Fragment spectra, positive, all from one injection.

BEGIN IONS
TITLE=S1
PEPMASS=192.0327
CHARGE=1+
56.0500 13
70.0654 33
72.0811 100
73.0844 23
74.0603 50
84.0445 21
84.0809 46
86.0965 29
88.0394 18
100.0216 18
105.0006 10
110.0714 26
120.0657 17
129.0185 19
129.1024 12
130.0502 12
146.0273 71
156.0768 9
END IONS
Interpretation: C6H10NO4S+; most likely C6H9NO4S as [M+H]+. No structure assigned. Estimated probability 0.78. Retention time: 0.3 min.
Chance of each structure for C6H9NO4S [M+H]+: 2-methyl-1,3-thiazolidine-2,4-dicarboxylic acid, CC1(C(=O)O)NC(C(=O)O)CS1 (21%); thiomorpholine-3,5-dicarboxylic acid, O=C(O)C1CSCC(C(=O)O)N1 (6%); other (73%)
Peak assignments: 56.0500 = C3H6N+; 70.0654 = C4H8N+; 72.0811 = C4H10N+; 74.0603 = C3H8NO+; 84.0445 = C4H6NO+; 84.0809 = C5H10N+; 88.0394 = C3H6NO2+; 100.0216 = C4H6NS+; 105.0006 = C3H5O2S+; 120.0657 = C4H10NO3+; 129.0185 = C5H5O4+; 130.0502 = C5H8NO3+; 146.0273 = C5H8NO2S+

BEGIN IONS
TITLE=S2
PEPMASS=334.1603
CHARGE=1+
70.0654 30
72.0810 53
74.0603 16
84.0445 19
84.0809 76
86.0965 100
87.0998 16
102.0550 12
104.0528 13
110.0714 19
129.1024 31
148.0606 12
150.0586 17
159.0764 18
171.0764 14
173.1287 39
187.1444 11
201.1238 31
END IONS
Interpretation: C13H24N3O7+; most likely C13H23N3O7 as [M+H]+. No structure assigned. Estimated probability 0.94. Retention time: 0.5 min.
Peak assignments: 70.0654 = C4H8N+; 72.0810 = C4H10N+; 74.0603 = C3H8NO+; 84.0445 = C4H6NO+; 84.0809 = C5H10N+; 86.0965 = C5H12N+; 102.0550 = C4H8NO2+; 110.0714 = C5H8N3+; 129.1024 = C6H13N2O+; 148.0606 = C5H10NO4+; 159.0764 = C6H11N2O3+; 171.0764 = C7H11N2O3+; 173.1287 = C8H17N2O2+; 187.1444 = C9H19N2O2+; 201.1238 = C9H17N2O3+

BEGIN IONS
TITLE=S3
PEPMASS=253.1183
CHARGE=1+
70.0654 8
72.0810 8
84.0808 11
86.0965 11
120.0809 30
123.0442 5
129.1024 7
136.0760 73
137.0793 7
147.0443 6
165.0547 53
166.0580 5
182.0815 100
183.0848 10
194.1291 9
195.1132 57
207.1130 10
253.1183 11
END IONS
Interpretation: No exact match. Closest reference: Gly-Tyr, NCC(=O)NC(Cc1ccc(O)cc1)C(=O)O ([M+H]+ 239.1026), shifted by +14.0157 (+CH2). 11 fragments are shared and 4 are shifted. That gives C12H16N2O4 ([M+H]+). Treat the relationship as a lead only. Retention time: 0.6 min.
Peak assignments: 70.0654 = C4H8N+; 72.0810 = C4H10N+; 84.0808 = C5H10N+; 86.0965 = C5H12N+; 120.0809 = C8H10N+; 123.0442 = C7H7O2+; 129.1024 = C6H13N2O+; 136.0760 = C8H10NO+; 147.0443 = C9H7O2+; 165.0547 = C9H9O3+; 182.0815 = C9H12NO3+; 207.1130 = C11H15N2O2+; 253.1183 = C12H17N2O4+ precursor

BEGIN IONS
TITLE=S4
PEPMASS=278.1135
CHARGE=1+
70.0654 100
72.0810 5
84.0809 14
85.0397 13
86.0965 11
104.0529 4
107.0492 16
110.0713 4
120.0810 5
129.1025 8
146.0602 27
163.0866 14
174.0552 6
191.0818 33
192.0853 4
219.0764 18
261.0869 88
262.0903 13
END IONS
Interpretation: C13H16N3O4+; most likely C13H15N3O4 as [M+H]+. No structure assigned. Class: Carboxylic acids and derivatives. Estimated probability 0.92. Retention time: 0.7 min.
Chance of each structure: NC(=O)CC1NC(=O)C(Cc2ccc(O)cc2)NC1=O as [M+H]+ (in silico) (20%); CC(=O)N1CC(=O)NC(=Cc2ccc(O)cc2)C1=O as [M+NH4]+ (4%); other (76%)
Peak assignments: 70.0654 = C4H8N+; 72.0810 = C4H10N+; 84.0809 = C5H10N+; 85.0397 = C3H5N2O+; 86.0965 = C5H12N+; 107.0492 = C7H7O+; 120.0810 = C8H10N+; 146.0602 = C9H8NO+; 163.0866 = C9H11N2O+; 174.0552 = C10H8NO2+; 191.0818 = C10H11N2O2+; 219.0764 = C11H11N2O3+; 261.0869 = C13H13N2O4+

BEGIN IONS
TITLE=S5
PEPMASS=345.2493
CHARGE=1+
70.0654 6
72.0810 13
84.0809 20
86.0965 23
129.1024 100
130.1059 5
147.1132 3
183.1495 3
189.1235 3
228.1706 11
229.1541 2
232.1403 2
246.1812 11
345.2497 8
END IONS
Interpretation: C16H33N4O4+; most likely C16H32N4O4 as [M+H]+. No structure assigned. Class: Polypeptides. Estimated probability 0.97. Retention time: 0.7 min.
Chance of each structure for C16H32N4O4 [M+H]+: Lys-Val-Val, CC(C)C(NC(=O)C(NC(=O)C(N)CCCCN)C(C)C)C(=O)O (44%); other (56%)
Peak assignments: 70.0654 = C4H8N+; 72.0810 = C4H10N+; 84.0809 = C5H10N+; 86.0965 = C5H12N+; 129.1024 = C6H13N2O+; 228.1706 = C11H22N3O2+; 246.1812 = C11H24N3O3+; 345.2497 = C16H33N4O4+ precursor

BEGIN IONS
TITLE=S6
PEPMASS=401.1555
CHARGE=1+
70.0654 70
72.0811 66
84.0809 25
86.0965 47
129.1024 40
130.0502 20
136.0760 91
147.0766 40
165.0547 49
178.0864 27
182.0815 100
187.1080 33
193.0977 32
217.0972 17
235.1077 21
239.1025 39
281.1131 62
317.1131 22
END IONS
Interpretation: C17H25N2O9+; most likely C17H24N2O9 as [M+H]+. No structure assigned. Estimated probability 0.91. Retention time: 0.7 min.
Peak assignments: 70.0654 = C4H8N+; 72.0811 = C4H10N+; 84.0809 = C5H10N+; 86.0965 = C5H12N+; 129.1024 = C6H13N2O+; 130.0502 = C5H8NO3+; 136.0760 = C8H10NO+; 147.0766 = C5H11N2O3+; 165.0547 = C9H9O3+; 178.0864 = C10H12NO2+; 182.0815 = C9H12NO3+; 187.1080 = C8H15N2O3+; 193.0977 = C10H13N2O2+; 217.0972 = C12H13N2O2+; 235.1077 = C12H15N2O3+; 239.1025 = C11H15N2O4+; 281.1131 = C13H17N2O5+; 317.1131 = C16H17N2O5+

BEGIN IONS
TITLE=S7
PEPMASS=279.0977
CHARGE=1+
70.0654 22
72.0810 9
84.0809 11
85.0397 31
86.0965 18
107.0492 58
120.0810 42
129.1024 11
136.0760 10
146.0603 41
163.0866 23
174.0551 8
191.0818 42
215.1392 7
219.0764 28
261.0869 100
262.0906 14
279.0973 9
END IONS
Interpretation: C13H15N2O5+; most likely C13H14N2O5 as [M+H]+. No structure assigned. Class: Carboxylic acids and derivatives. Estimated probability 0.95. Retention time: 0.7 min.
Chance of each structure for C13H14N2O5 [M+H]+: O=C(O)CC1NC(=O)C(Cc2ccc(O)cc2)NC1=O (in silico) (19%); other (81%)
Peak assignments: 70.0654 = C4H8N+; 72.0810 = C4H10N+; 84.0809 = C5H10N+; 85.0397 = C3H5N2O+; 107.0492 = C7H7O+; 120.0810 = C8H10N+; 136.0760 = C8H10NO+; 146.0603 = C9H8NO+; 163.0866 = C9H11N2O+; 174.0551 = C10H8NO2+; 191.0818 = C10H11N2O2+; 219.0764 = C11H11N2O3+; 261.0869 = C13H13N2O4+; 279.0973 = C13H15N2O5+ precursor

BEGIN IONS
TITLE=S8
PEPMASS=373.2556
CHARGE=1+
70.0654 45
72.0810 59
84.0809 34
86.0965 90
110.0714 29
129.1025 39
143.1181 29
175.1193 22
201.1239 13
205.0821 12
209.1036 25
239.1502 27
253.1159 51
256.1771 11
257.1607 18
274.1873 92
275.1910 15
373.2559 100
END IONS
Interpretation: C16H33N6O4+; most likely C16H32N6O4 as [M+H]+. No structure assigned. Estimated probability 0.96. Retention time: 0.8 min.
Peak assignments: 70.0654 = C4H8N+; 72.0810 = C4H10N+; 84.0809 = C5H10N+; 86.0965 = C5H12N+; 110.0714 = C5H8N3+; 129.1025 = C6H13N2O+; 143.1181 = C7H15N2O+; 175.1193 = C6H15N4O2+; 201.1239 = C9H17N2O3+; 239.1502 = C11H19N4O2+; 256.1771 = C11H22N5O2+; 257.1607 = C11H21N4O3+; 274.1873 = C11H24N5O3+; 373.2559 = C16H33N6O4+ precursor

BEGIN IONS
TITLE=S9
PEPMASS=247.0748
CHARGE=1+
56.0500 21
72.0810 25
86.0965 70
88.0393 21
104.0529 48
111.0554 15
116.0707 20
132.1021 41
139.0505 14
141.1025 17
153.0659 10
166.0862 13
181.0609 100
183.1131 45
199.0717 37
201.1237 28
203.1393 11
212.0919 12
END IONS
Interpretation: C9H15N2O4S+; most likely C9H14N2O4S as [M+H]+. No structure assigned. Estimated probability 0.83. Retention time: 0.8 min.
Chance of each structure: CSCCC1NC(=O)C(CC(=O)O)NC1=O as [M+H]+ (in silico) (15%); Asp-Met, CSCCC(NC(=O)C(N)CC(=O)O)C(=O)O as [M+H-H2O]+ (4%); other (81%)
Peak assignments: 56.0500 = C3H6N+; 72.0810 = C4H10N+; 86.0965 = C5H12N+; 88.0393 = C3H6NO2+; 104.0529 = C4H10NS+; 111.0554 = C5H7N2O+; 116.0707 = C5H10NO2+; 132.1021 = C6H14NO2+; 139.0505 = C6H7N2O2+; 141.1025 = C7H13N2O+; 153.0659 = C7H9N2O2+; 166.0862 = C9H12NO2+; 181.0609 = C8H9N2O3+; 183.1131 = C9H15N2O2+; 199.0717 = C8H11N2O4+

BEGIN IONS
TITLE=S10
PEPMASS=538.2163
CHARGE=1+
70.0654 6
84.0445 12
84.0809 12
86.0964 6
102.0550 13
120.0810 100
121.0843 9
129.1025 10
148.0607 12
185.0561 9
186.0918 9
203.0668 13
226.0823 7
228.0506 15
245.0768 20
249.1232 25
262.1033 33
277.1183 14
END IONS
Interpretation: C23H32N5O10+; most likely C23H31N5O10 as [M+H]+. No structure assigned. Estimated probability 0.92. Retention time: 0.9 min.
Chance of each structure for C23H31N5O10 [M+H]+: NC(=O)CC(NC(=O)C(CCC(=O)O)NC(=O)C(N)Cc1ccccc1)C(=O)NC(CCC(=O)O)C(=O)O (in silico) (22%); other (78%)
Peak assignments: 70.0654 = C4H8N+; 84.0445 = C4H6NO+; 84.0809 = C5H10N+; 86.0964 = C5H12N+; 102.0550 = C4H8NO2+; 120.0810 = C8H10N+; 129.1025 = C6H13N2O+; 148.0607 = C5H10NO4+; 185.0561 = C7H9N2O4+; 186.0918 = C12H12NO+; 203.0668 = C7H11N2O5+; 226.0823 = C9H12N3O4+; 228.0506 = C9H10NO6+; 245.0768 = C9H13N2O6+; 249.1232 = C13H17N2O3+; 262.1033 = C9H16N3O6+; 277.1183 = C14H17N2O4+

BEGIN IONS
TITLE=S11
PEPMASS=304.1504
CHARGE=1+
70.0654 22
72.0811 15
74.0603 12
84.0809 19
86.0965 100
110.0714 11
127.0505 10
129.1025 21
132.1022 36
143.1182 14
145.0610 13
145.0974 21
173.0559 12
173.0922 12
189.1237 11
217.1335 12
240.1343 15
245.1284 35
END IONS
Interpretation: C12H22N3O6+; most likely C12H21N3O6 as [M+H]+. No structure assigned. Estimated probability 0.94. Retention time: 1.2 min.
Chance of each structure for C12H21N3O6 [M+H]+: Asp-Gly-Leu, CC(C)CC(NC(=O)CNC(=O)C(N)CC(=O)O)C(=O)O (14%); Asp-Gly-Ile, CCC(C)C(NC(=O)CNC(=O)C(N)CC(=O)O)C(=O)O (8%); other (78%)
Peak assignments: 70.0654 = C4H8N+; 72.0811 = C4H10N+; 74.0603 = C3H8NO+; 84.0809 = C5H10N+; 86.0965 = C5H12N+; 110.0714 = C5H8N3+; 127.0505 = C5H7N2O2+; 129.1025 = C6H13N2O+; 132.1022 = C6H14NO2+; 143.1182 = C7H15N2O+; 145.0610 = C5H9N2O3+; 145.0974 = C6H13N2O2+; 173.0559 = C6H9N2O4+; 173.0922 = C7H13N2O3+; 189.1237 = C8H17N2O3+; 240.1343 = C11H18N3O3+

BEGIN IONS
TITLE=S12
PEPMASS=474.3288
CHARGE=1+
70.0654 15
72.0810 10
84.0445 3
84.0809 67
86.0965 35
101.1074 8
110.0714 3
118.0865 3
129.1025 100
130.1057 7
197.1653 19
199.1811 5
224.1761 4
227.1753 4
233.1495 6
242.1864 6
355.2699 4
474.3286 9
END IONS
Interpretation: C22H44N5O6+; most likely C22H43N5O6 as [M+H]+. No structure assigned. Estimated probability 0.98. Retention time: 1.3 min.
Peak assignments: 70.0654 = C4H8N+; 72.0810 = C4H10N+; 84.0809 = C5H10N+; 86.0965 = C5H12N+; 101.1074 = C5H13N2+; 129.1025 = C6H13N2O+; 197.1653 = C11H21N2O+; 199.1811 = C11H23N2O+; 224.1761 = C12H22N3O+; 227.1753 = C12H23N2O2+; 233.1495 = C10H21N2O4+; 242.1864 = C12H24N3O2+; 355.2699 = C18H35N4O3+; 474.3286 = C22H44N5O6+ precursor

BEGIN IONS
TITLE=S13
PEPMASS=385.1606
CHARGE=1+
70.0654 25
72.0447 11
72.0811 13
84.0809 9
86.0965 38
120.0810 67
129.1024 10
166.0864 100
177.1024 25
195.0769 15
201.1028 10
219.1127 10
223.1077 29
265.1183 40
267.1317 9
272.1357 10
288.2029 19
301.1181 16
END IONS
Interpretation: C17H25N2O8+; most likely C17H24N2O8 as [M+H]+. No structure assigned. Class: Carboxylic acids and derivatives. Estimated probability 0.99. Retention time: 1.7 min.
Chance of each structure for C17H24N2O8 [M+H]+: O=C(CNC1OC(CO)C(O)C(O)C1O)NC(Cc1ccccc1)C(=O)O (in silico) (15%); NCC(=O)NC(Cc1ccccc1)C(=O)OC1OC(CO)C(O)C(O)C1O (in silico) (3%); other (82%)
Peak assignments: 70.0654 = C4H8N+; 72.0447 = C3H6NO+; 72.0811 = C4H10N+; 84.0809 = C5H10N+; 86.0965 = C5H12N+; 120.0810 = C8H10N+; 129.1024 = C6H13N2O+; 166.0864 = C9H12NO2+; 177.1024 = C10H13N2O+; 195.0769 = C9H11N2O3+; 201.1028 = C12H13N2O+; 219.1127 = C12H15N2O2+; 223.1077 = C11H15N2O3+; 265.1183 = C13H17N2O4+; 301.1181 = C16H17N2O4+

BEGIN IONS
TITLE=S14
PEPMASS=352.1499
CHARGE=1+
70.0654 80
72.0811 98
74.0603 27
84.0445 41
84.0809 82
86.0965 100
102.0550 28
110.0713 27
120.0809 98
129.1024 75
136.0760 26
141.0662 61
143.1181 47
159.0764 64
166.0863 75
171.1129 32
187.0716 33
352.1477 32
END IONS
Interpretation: C16H22N3O6+; most likely C16H21N3O6 as [M+H]+. No structure assigned. Estimated probability 0.77. Retention time: 1.9 min.
Chance of each structure for C16H21N3O6 [M+H]+: Gly-Glu-Phe, NCC(=O)NC(CCC(=O)O)C(=O)NC(Cc1ccccc1)C(=O)O (10%); Glu-Gly-Phe, NC(CCC(=O)O)C(=O)NCC(=O)NC(Cc1ccccc1)C(=O)O (4%); other (86%)
Peak assignments: 70.0654 = C4H8N+; 72.0811 = C4H10N+; 74.0603 = C3H8NO+; 84.0445 = C4H6NO+; 84.0809 = C5H10N+; 86.0965 = C5H12N+; 102.0550 = C4H8NO2+; 110.0713 = C5H8N3+; 120.0809 = C8H10N+; 129.1024 = C6H13N2O+; 136.0760 = C8H10NO+; 141.0662 = C6H9N2O2+; 143.1181 = C7H15N2O+; 159.0764 = C6H11N2O3+; 166.0863 = C9H12NO2+; 171.1129 = C8H15N2O2+; 187.0716 = C7H11N2O4+; 352.1477 = C16H22N3O6+ precursor

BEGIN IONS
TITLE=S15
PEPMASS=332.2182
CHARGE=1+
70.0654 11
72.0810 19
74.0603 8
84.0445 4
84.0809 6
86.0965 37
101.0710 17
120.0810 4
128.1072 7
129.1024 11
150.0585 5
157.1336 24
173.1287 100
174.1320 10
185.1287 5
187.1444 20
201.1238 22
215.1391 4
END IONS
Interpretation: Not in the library, but it fragments like Thr-Ile (CCC(C)C(NC(=O)C(N)C(C)O)C(=O)O) offset by +99.0684 = +C5H9NO. 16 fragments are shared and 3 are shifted. That gives C15H29N3O5 ([M+H]+). The scaffold is a hypothesis. Retention time: 2.2 min.
Peak assignments: 70.0654 = C4H8N+; 72.0810 = C4H10N+; 74.0603 = C3H8NO+; 84.0445 = C4H6NO+; 84.0809 = C5H10N+; 86.0965 = C5H12N+; 101.0710 = C4H9N2O+; 120.0810 = C8H10N+; 129.1024 = C6H13N2O+; 157.1336 = C8H17N2O+; 173.1287 = C8H17N2O2+; 187.1444 = C9H19N2O2+; 201.1238 = C9H17N2O3+; 215.1391 = C10H19N2O3+

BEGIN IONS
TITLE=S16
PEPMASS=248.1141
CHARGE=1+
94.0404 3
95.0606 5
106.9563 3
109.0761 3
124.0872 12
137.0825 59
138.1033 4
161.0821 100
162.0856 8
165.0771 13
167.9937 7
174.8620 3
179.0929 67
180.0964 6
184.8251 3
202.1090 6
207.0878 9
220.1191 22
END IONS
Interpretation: Tentative composition C11H14N5O2+. Estimated probability 0.61. Retention time: 7.9 min.
Peak assignments: 95.0606 = C5H7N2+; 124.0872 = C6H10N3+; 137.0825 = C6H9N4+; 161.0821 = C8H9N4+; 165.0771 = C7H9N4O+; 179.0929 = C8H11N4O+; 202.1090 = C10H12N5+; 207.0878 = C9H11N4O2+; 220.1191 = C10H14N5O+

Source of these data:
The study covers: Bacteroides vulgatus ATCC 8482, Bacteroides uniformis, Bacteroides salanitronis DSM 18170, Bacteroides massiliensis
Instrument: Q Exactive
Study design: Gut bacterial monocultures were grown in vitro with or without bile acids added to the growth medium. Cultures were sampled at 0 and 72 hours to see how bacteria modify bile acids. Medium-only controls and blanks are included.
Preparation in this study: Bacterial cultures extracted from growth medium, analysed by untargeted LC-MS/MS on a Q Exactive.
Strain: G000010185 | Finegoldia magna AO29
Project: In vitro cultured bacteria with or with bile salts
